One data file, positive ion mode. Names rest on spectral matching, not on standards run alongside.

{"spectrum": "F1", "pepmass": 329.0959, "charge_state": "1+", "mz": [86.0951,123.0430,138.0515,146.0816,170.0415,174.0765,182.0422,196.0577,271.0921,329.0946], "rel": [0.092,0.079,0.072,0.057,0.082,0.071,0.174,0.129,0.127,1.000], "annotation": ["","C7H7O2+","C5H9NNaO2+","C6H12NO3+","C5H9NNaO4+","C7H12NO4+","C6H9NNaO4+","C7H11NNaO4+","C11H15N2O6+ loss of H3NaO2","C11H18N2NaO8+ (precursor)"]}
Call: C11H18N2NaO8+; most likely C11H18N2O8 as [M+Na]+. No structure assigned. It comes off at 0.3 min.
Ranked candidates for C11H18N2O8 [M+Na]+: O=C(O)CN(CCCN(CC(=O)O)CC(=O)O)CC(=O)O: 0.22; CC(CN(CC(=O)O)CC(=O)O)N(CC(=O)O)CC(=O)O: 0.13; COC(=O)CN(CCN(CC(=O)O)CC(=O)O)CC(=O)O (in silico): 0.07; O=C(O)CCN(CCN(CC(=O)O)CC(=O)O)CC(=O)O: 0.04; none of these: 0.54

{"spectrum": "F2", "pepmass": 120.0806, "charge_state": "1+", "mz": [77.0378,91.0540,92.0583,93.0713,95.0490,102.0453,103.0545,104.0568,105.0447,120.0815], "rel": [0.376,0.435,0.048,0.050,0.075,0.189,1.000,0.134,0.135,0.167], "annotation": ["C6H5+ loss of C2H5N","C7H7+ loss of CH3N","","","","","C8H7+ loss of NH3","","","C8H10N+ (precursor)"]}
Call: Ion formula C8H10N+; adduct and structure open. It comes off at 0.5 min.

{"spectrum": "F3", "pepmass": 181.0721, "charge_state": "1+", "mz": [97.9683,110.0706,113.0348,122.0580,123.0425,135.0663,137.0829,138.0662,163.0621,181.0718], "rel": [0.102,0.247,0.156,0.117,0.271,0.187,0.106,1.000,0.214,0.589], "annotation": ["","C5H8N3+ loss of C2HNO2","C4H5N2O2+ loss of C3H4N2","C5H6N4+•","C5H5N3O+•","C6H7N4+ loss of CH2O2","C6H9N4+ loss of CO2","C6H8N3O+ loss of HNCO","C7H7N4O+ loss of H2O","C7H9N4O2+ (precursor)"]}
Call: Level 3: C7H8N4O2 | [M+H]+ | Theobromine or isomer | Cn1cnc2c1c(=O)[nH]c(=O)n2C. It comes off at 0.8 min.

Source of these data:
Species: Homo sapiens
Instrument: maXis
This injection: material: blood plasma; mdd onset: After HIV; clinical group: HIV+, Lifetime MDD
Title: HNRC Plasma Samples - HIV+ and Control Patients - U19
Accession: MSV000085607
